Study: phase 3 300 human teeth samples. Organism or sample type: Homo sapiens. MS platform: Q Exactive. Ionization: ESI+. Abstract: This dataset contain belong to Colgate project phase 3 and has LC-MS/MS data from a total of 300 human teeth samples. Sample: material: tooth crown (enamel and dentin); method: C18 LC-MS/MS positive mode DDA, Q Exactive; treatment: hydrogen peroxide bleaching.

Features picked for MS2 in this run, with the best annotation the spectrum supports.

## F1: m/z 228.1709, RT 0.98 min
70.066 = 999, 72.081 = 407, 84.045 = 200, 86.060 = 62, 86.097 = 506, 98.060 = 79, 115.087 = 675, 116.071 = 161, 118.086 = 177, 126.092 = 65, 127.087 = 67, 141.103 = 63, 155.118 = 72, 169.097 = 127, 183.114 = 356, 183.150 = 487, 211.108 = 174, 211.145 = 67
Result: The ion is C11H22N3O2+. Estimated probability 0.97.

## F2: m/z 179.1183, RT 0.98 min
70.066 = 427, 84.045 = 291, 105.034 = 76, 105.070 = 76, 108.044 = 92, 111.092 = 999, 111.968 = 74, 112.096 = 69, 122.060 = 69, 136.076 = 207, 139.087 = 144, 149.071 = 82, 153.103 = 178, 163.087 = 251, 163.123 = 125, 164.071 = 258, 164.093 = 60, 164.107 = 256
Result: The ion is C10H15N2O+. Estimated probability 0.94.

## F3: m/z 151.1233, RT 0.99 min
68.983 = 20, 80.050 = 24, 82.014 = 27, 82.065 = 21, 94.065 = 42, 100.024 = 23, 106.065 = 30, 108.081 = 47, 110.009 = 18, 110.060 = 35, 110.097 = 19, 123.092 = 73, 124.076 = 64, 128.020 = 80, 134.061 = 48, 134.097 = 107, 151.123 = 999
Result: The ion is C9H15N2+. Estimated probability 0.97.

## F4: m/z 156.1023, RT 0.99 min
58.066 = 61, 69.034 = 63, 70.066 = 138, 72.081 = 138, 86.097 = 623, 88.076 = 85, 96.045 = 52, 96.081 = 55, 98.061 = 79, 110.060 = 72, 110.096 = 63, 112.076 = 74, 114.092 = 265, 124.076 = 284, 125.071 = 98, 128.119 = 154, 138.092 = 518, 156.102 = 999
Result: The ion is C8H14NO2+. Estimated probability 1.00.

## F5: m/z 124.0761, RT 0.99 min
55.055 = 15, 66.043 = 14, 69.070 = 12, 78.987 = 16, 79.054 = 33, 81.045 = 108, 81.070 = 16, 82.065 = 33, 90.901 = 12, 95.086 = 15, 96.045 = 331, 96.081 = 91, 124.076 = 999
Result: The ion is C7H10NO+. Estimated probability 0.99.

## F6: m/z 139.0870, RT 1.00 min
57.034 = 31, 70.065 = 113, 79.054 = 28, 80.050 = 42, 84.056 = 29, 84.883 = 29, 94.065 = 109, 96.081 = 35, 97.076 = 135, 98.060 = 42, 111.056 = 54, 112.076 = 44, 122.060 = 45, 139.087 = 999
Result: The ion is C7H11N2O+. Estimated probability 0.97.

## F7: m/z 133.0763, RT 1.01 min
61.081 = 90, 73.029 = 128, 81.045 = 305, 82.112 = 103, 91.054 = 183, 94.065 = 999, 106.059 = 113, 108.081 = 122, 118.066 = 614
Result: Best ion formula, uncertain: C8H9N2+. Estimated probability 0.78.

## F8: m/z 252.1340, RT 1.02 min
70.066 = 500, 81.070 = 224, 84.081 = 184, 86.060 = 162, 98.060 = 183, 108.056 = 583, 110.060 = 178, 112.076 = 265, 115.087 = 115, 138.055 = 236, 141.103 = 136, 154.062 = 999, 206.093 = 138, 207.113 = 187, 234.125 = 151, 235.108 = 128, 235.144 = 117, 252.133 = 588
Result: No annotation.

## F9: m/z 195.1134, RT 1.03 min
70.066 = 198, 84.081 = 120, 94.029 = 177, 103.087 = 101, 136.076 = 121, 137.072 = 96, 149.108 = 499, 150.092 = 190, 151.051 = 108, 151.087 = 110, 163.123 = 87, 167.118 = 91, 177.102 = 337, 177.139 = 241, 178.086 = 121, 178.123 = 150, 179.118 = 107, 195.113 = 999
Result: The ion is C10H15N2O2+. Estimated probability 0.91.

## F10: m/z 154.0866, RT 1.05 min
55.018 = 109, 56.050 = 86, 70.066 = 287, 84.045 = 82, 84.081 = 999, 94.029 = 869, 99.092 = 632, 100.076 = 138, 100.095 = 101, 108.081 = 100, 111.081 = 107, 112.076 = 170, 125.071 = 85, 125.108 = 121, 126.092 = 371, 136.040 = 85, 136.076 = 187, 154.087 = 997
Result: The ion is C8H12NO2+. Estimated probability 0.99.

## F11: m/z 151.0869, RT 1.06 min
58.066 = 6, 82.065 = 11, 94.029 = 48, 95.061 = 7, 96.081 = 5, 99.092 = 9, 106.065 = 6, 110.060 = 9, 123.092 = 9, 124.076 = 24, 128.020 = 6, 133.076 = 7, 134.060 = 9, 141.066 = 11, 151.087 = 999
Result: The ion is C8H11N2O+. Estimated probability 1.00.

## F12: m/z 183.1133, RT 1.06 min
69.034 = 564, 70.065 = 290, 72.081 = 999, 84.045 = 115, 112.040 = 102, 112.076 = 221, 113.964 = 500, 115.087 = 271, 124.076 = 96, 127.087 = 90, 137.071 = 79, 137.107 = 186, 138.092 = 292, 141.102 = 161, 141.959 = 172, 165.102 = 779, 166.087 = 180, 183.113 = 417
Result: The ion is C9H15N2O2+. Estimated probability 0.99.

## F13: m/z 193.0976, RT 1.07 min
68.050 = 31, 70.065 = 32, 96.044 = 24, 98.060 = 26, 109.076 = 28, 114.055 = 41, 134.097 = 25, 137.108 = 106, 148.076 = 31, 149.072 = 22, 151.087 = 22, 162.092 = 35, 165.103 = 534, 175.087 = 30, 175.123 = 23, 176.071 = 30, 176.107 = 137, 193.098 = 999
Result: The ion is C10H13N2O2+. Estimated probability 0.98.

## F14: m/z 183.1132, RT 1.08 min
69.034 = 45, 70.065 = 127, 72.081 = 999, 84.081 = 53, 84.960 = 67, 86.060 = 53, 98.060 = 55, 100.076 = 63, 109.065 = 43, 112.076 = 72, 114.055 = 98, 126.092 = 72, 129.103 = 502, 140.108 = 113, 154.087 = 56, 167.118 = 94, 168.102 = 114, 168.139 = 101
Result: Best ion formula, uncertain: C9H15N2O2+. Estimated probability 0.74.

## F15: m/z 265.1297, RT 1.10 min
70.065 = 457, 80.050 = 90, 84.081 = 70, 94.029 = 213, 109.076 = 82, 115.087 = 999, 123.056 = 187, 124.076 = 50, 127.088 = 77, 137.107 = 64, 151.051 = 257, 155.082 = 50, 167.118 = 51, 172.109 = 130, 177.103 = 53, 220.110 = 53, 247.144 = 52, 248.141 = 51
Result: C12H17N4O3+; most likely C12H16N4O3 as [M+H]+. No structure assigned. Class: Carboxylic acids and derivatives. Estimated probability 0.94.

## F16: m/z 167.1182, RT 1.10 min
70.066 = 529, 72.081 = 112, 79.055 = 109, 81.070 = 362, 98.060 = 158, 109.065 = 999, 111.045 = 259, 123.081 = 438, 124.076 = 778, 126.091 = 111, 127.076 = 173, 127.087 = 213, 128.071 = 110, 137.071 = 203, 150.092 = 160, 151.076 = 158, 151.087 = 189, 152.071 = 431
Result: The ion is C9H15N2O+. Estimated probability 0.98.

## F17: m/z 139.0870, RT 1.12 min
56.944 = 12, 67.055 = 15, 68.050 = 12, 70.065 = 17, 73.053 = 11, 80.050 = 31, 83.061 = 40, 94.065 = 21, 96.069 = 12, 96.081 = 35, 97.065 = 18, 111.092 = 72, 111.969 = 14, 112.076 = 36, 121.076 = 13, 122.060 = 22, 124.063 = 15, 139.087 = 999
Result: The ion is C7H11N2O+. Estimated probability 0.98.

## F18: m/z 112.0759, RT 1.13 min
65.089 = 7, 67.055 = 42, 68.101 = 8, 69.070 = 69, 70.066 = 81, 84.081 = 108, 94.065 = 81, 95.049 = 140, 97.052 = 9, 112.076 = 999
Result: The ion is C6H10NO+. Estimated probability 1.00.

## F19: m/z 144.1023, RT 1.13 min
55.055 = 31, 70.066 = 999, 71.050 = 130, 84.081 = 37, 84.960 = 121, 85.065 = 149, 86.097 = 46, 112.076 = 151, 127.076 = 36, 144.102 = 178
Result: The ion is C7H14NO2+. Estimated probability 0.95.

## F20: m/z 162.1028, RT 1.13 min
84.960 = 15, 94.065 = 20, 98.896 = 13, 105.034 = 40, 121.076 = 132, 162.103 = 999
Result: The ion is C9H12N3+. Estimated probability 0.99.
